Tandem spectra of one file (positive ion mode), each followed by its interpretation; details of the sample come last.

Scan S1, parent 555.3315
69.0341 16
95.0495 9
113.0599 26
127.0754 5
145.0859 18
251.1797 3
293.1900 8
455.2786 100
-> Ion formula C33H47O7+; adduct and structure open. This ion alone may not settle the call. RT = 454 s.
Peaks: 455.2786: C28H39O5+ (C5H8O2 lost) | 293.1900: C21H25O+ | 145.0859: C7H13O3+ | 127.0754: C7H11O2+ | 113.0599: C6H9O2+ | 95.0495: C6H7O+ | 69.0341: C4H5O+

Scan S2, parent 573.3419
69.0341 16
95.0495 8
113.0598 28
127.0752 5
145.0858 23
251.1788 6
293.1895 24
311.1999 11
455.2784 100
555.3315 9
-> Ion formula C33H49O8+; adduct and structure open. Likely class: Steroids and steroid derivatives. RT = 460 s.
Peaks: 555.3315: C33H47O7+ (H2O lost) | 455.2784: C28H39O5+ (C5H10O3 lost) | 311.1999: C21H27O2+ | 293.1895: C21H25O+ | 251.1788: C19H23+ | 145.0858: C7H13O3+ | 127.0752: C7H11O2+ | 113.0598: C6H9O2+ | 95.0495: C6H7O+ | 69.0341: C4H5O+

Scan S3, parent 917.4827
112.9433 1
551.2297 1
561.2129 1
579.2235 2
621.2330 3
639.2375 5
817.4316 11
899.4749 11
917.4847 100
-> No annotation. RT = 463 s

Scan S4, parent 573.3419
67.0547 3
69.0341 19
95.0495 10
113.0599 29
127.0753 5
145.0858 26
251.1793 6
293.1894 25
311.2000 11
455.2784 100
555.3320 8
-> Ion formula C33H49O8+; adduct and structure open. Likely class: Steroids and steroid derivatives. RT = 464 s.
Peaks: 555.3320: C33H47O7+ (H2O lost) | 455.2784: C28H39O5+ (C5H10O3 lost) | 311.2000: C21H27O2+ | 293.1894: C21H25O+ | 251.1793: C19H23+ | 145.0858: C7H13O3+ | 127.0753: C7H11O2+ | 113.0599: C6H9O2+ | 95.0495: C6H7O+ | 69.0341: C4H5O+

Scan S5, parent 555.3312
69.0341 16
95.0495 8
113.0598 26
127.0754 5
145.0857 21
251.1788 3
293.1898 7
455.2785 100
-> Ion formula C33H47O7+; adduct and structure open. This ion alone may not settle the call. RT = 457 s.
Peaks: 455.2785: C28H39O5+ (C5H8O2 lost) | 293.1898: C21H25O+ | 145.0857: C7H13O3+ | 127.0754: C7H11O2+ | 113.0598: C6H9O2+ | 95.0495: C6H7O+ | 69.0341: C4H5O+

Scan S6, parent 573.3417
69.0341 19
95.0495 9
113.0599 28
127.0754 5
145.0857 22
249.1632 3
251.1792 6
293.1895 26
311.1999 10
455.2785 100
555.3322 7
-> Ion formula C33H49O8+; adduct and structure open. Likely class: Steroids and steroid derivatives. RT = 461 s.
Peaks: 555.3322: C33H47O7+ (H2O lost) | 455.2785: C28H39O5+ (C5H10O3 lost) | 311.1999: C21H27O2+ | 293.1895: C21H25O+ | 251.1792: C19H23+ | 145.0857: C7H13O3+ | 127.0754: C7H11O2+ | 113.0599: C6H9O2+ | 95.0495: C6H7O+ | 69.0341: C4H5O+

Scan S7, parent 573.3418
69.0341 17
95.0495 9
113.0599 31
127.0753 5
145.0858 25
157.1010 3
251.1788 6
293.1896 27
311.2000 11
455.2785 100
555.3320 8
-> Ion formula C33H49O8+; adduct and structure open. Likely class: Steroids and steroid derivatives. RT = 459 s.
Peaks: 555.3320: C33H47O7+ (H2O lost) | 455.2785: C28H39O5+ (C5H10O3 lost) | 311.2000: C21H27O2+ | 293.1896: C21H25O+ | 251.1788: C19H23+ | 145.0858: C7H13O3+ | 127.0753: C7H11O2+ | 113.0599: C6H9O2+ | 95.0495: C6H7O+ | 69.0341: C4H5O+

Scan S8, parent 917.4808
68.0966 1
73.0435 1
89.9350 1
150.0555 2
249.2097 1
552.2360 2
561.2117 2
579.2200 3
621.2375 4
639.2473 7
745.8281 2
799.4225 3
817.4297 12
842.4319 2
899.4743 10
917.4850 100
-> Not annotated. RT = 465 s

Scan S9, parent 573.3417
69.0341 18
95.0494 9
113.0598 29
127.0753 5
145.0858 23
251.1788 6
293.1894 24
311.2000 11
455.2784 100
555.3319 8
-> Ion formula C33H49O8+; adduct and structure open. Likely class: Steroids and steroid derivatives. RT = 463 s.
Peaks: 555.3319: C33H47O7+ (H2O lost) | 455.2784: C28H39O5+ (C5H10O3 lost) | 311.2000: C21H27O2+ | 293.1894: C21H25O+ | 251.1788: C19H23+ | 145.0858: C7H13O3+ | 127.0753: C7H11O2+ | 113.0598: C6H9O2+ | 95.0494: C6H7O+ | 69.0341: C4H5O+

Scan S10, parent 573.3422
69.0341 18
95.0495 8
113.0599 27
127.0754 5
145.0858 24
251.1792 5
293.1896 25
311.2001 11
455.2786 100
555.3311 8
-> Ion formula C33H49O8+; adduct and structure open. RT = 454 s.
Peaks: 555.3311: C33H47O7+ (H2O lost) | 455.2786: C28H39O5+ (C5H10O3 lost) | 311.2001: C21H27O2+ | 293.1896: C21H25O+ | 251.1792: C19H23+ | 145.0858: C7H13O3+ | 127.0754: C7H11O2+ | 113.0599: C6H9O2+ | 95.0495: C6H7O+ | 69.0341: C4H5O+

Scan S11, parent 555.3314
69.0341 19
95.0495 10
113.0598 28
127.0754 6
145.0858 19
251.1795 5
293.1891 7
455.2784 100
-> Ion formula C33H47O7+; adduct and structure open. This ion alone may not settle the call. RT = 462 s.
Peaks: 455.2784: C28H39O5+ (C5H8O2 lost) | 293.1891: C21H25O+ | 251.1795: C19H23+ | 145.0858: C7H13O3+ | 127.0754: C7H11O2+ | 113.0598: C6H9O2+ | 95.0495: C6H7O+ | 69.0341: C4H5O+

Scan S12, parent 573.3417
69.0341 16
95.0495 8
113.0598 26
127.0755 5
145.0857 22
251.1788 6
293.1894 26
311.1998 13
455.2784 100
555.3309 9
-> Ion formula C33H49O8+; adduct and structure open. Likely class: Steroids and steroid derivatives. RT = 458 s.
Peaks: 555.3309: C33H47O7+ (H2O lost) | 455.2784: C28H39O5+ (C5H10O3 lost) | 311.1998: C21H27O2+ | 293.1894: C21H25O+ | 251.1788: C19H23+ | 145.0857: C7H13O3+ | 127.0755: C7H11O2+ | 113.0598: C6H9O2+ | 95.0495: C6H7O+ | 69.0341: C4H5O+

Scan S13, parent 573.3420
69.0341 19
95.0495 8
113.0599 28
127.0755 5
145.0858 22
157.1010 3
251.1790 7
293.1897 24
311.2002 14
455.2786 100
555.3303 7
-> Ion formula C33H49O8+; adduct and structure open. Likely class: Steroids and steroid derivatives. RT = 455 s.
Peaks: 555.3303: C33H47O7+ (H2O lost) | 455.2786: C28H39O5+ (C5H10O3 lost) | 311.2002: C21H27O2+ | 293.1897: C21H25O+ | 251.1790: C19H23+ | 145.0858: C7H13O3+ | 127.0755: C7H11O2+ | 113.0599: C6H9O2+ | 95.0495: C6H7O+ | 69.0341: C4H5O+

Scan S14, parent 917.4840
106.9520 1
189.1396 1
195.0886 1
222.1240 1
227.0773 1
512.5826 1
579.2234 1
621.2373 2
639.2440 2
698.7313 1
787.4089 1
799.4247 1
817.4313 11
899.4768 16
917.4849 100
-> No confident match or formula. RT = 459 s

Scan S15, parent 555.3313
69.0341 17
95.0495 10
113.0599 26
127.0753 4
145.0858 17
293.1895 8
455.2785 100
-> Ion formula C33H47O7+; adduct and structure open. This ion alone may not settle the call. RT = 455 s.
Peaks: 455.2785: C28H39O5+ (C5H8O2 lost) | 293.1895: C21H25O+ | 145.0858: C7H13O3+ | 113.0599: C6H9O2+ | 95.0495: C6H7O+ | 69.0341: C4H5O+

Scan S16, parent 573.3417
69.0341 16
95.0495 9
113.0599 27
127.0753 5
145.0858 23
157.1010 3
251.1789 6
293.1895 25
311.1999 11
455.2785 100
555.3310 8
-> Ion formula C33H49O8+; adduct and structure open. Likely class: Steroids and steroid derivatives. RT = 456 s.
Peaks: 555.3310: C33H47O7+ (H2O lost) | 455.2785: C28H39O5+ (C5H10O3 lost) | 311.1999: C21H27O2+ | 293.1895: C21H25O+ | 251.1789: C19H23+ | 145.0858: C7H13O3+ | 127.0753: C7H11O2+ | 113.0599: C6H9O2+ | 95.0495: C6H7O+ | 69.0341: C4H5O+

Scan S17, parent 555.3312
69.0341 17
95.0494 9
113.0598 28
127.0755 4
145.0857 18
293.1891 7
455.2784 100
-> Ion formula C33H47O7+; adduct and structure open. This ion alone may not settle the call. RT = 458 s.
Peaks: 455.2784: C28H39O5+ (C5H8O2 lost) | 293.1891: C21H25O+ | 145.0857: C7H13O3+ | 127.0755: C7H11O2+ | 113.0598: C6H9O2+ | 95.0494: C6H7O+ | 69.0341: C4H5O+

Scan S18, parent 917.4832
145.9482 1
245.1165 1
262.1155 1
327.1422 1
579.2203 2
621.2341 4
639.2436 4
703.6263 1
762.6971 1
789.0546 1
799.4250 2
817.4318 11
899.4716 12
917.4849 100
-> Unknown. RT = 462 s

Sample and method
Organism or sample type: Stapelia
MS platform: Orbitrap Fusion
Study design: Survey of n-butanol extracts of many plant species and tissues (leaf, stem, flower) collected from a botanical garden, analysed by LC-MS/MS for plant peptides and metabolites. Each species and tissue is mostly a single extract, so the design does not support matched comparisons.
Material: flower
Setting: botanical garden, adult live plants
Dataset: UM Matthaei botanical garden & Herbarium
Keywords: Plant peptides
Repository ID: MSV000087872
